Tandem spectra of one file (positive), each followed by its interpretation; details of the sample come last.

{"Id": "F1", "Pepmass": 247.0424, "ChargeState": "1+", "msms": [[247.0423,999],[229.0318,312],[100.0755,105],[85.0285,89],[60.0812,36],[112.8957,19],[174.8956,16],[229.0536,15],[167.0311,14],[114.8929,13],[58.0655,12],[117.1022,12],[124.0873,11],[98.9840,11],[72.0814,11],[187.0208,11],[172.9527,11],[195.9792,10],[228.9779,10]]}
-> C7H12NaO8+; most likely C7H12O8 as [M+Na]+. No structure assigned. It comes off at 16 s.
Assigned peaks: m/z 247.0423 C7H12NaO8+ precursor | m/z 229.0318 C7H10NaO7+ (H2O lost) | m/z 167.0311 C6H8NaO4+ (CH4O4 lost) | m/z 85.0285 C4H5O2+
Ranked candidates for C7H12O8 [M+Na]+: O=C(O)OCC1OC(O)C(O)C(O)C1O, p=15% | 2,3-dihydroxy-3-(3,4,5-trihydroxyoxolan-2-yl)propanoic acid, O=C(O)C(O)C(O)C1OC(O)C(O)C1O, p=8% | 2,3,4,5,6-pentahydroxy-7-oxoheptanoic acid, O=CC(O)C(O)C(O)C(O)C(O)C(=O)O, p=5% | O=C(O)C(O)C1OC(O)C(O)C(O)C1O (in silico), p=3% | something else, p=69%

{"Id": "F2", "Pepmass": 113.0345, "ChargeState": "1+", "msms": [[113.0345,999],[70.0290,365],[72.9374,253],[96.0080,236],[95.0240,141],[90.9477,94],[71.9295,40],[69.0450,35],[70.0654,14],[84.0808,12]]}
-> [M+H]+, C4H4N2O2, O=c1cc[nH]c(=O)[nH]1, Uracil [level 2]. Class: Diazines. It comes off at 20 s.
Assigned peaks: m/z 113.0345 C4H5N2O2+ precursor | m/z 96.0080 C4H2NO2+ (NH3 lost) | m/z 95.0240 C4H3N2O+ (H2O lost) | m/z 70.0290 C3H4NO+ (HNCO lost) | m/z 69.0450 C3H5N2+ (CO2 lost)

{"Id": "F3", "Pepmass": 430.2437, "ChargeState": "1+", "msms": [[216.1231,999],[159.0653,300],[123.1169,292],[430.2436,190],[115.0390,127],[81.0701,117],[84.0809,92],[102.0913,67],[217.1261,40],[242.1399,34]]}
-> Composition C21H36NO8+; not identified further. Class: Carboxylic acids and derivatives. It comes off at 185 s.
Assigned peaks: m/z 430.2436 C21H36NO8+ precursor | m/z 216.1231 C10H18NO4+ | m/z 159.0653 C7H11O4+ | m/z 123.1169 C9H15+ | m/z 115.0390 C5H7O3+ | m/z 102.0913 C5H12NO+ | m/z 84.0809 C5H10N+ | m/z 81.0701 C6H9+

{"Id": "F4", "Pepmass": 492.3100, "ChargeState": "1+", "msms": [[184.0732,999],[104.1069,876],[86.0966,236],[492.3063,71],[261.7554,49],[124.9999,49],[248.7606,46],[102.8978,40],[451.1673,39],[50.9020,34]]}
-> lysophosphatidylcholine; LPC 16:2; C24H46NO7P; [M+H]+. Double-bond position and branching are not determined. It comes off at 330 s.
Assigned peaks: m/z 492.3063 C24H47NO7P+ precursor | m/z 184.0732 C5H15NO4P+ | m/z 124.9999 C2H6O4P+ | m/z 104.1069 C5H14NO+ | m/z 86.0966 C5H12N+

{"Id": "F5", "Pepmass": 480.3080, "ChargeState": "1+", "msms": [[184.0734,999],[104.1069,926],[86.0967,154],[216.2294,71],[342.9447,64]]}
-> [M+H]+ of LPC 15:1, C23H46NO7P (rule-based lipid annotation). It comes off at 331 s.
Assigned peaks: m/z 184.0734 C5H15NO4P+ | m/z 104.1069 C5H14NO+ | m/z 86.0967 C5H12N+

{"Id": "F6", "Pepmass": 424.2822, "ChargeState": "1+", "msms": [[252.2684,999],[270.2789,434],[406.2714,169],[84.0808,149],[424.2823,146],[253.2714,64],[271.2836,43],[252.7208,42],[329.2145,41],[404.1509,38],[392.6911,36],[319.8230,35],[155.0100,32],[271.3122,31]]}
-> C20H43NO6P+; most likely C20H42NO6P as [M+H]+. No structure assigned. Class: Glycerophospholipids. It comes off at 362 s.
Assigned peaks: m/z 424.2823 C20H43NO6P+ precursor | m/z 406.2714 C20H41NO5P+ (H2O lost) | m/z 270.2789 C17H36NO+ | m/z 252.2684 C17H34N+ | m/z 84.0808 C5H10N+

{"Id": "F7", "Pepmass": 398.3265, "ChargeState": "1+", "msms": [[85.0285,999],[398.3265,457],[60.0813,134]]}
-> Composition C23H44NO4+; not identified further. Class: Fatty Acyls. It comes off at 370 s.
Assigned peaks: m/z 398.3265 C23H44NO4+ precursor | m/z 85.0285 C4H5O2+ | m/z 60.0813 C3H10N+

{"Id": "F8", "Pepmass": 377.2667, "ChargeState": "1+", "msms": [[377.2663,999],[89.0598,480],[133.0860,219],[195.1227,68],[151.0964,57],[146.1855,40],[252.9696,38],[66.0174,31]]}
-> Composition C21H38NaO4+; not identified further. Another ion of the same compound would help confirm this. It comes off at 447 s.
Assigned peaks: m/z 377.2663 C21H38NaO4+ precursor | m/z 151.0964 C6H15O4+

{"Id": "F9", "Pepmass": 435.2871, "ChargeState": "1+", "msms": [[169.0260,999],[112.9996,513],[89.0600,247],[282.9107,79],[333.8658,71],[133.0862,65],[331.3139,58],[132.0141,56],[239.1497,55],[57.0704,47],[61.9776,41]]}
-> Composition C27H40NaO3+; not identified further. Another ion of the same compound would help confirm this. It comes off at 465 s.
Assigned peaks: m/z 169.0260 C9H6NaO2+ | m/z 57.0704 C4H9+

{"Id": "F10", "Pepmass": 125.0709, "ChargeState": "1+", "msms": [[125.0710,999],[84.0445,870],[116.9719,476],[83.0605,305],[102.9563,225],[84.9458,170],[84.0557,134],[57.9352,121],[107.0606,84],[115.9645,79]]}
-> Composition C6H9N2O+; not identified further. It comes off at 560 s.
Assigned peaks: m/z 125.0710 C6H9N2O+ precursor | m/z 107.0606 C6H7N2+ (H2O lost) | m/z 84.0445 C4H6NO+ (C2H3N lost) | m/z 83.0605 C4H7N2+ (C2H2O lost)

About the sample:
Source: Mus musculus
Mass spectrometer: Q Exactive
Preparation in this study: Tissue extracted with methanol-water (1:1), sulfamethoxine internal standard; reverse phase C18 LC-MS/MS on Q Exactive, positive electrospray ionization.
Material: vagina
Sex: female
Extract: methanol-water (1:1)
Method: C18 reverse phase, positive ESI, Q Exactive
Title: ABX 3D Mouse Plates 17-21
Tags: Antibiotics, mouse models
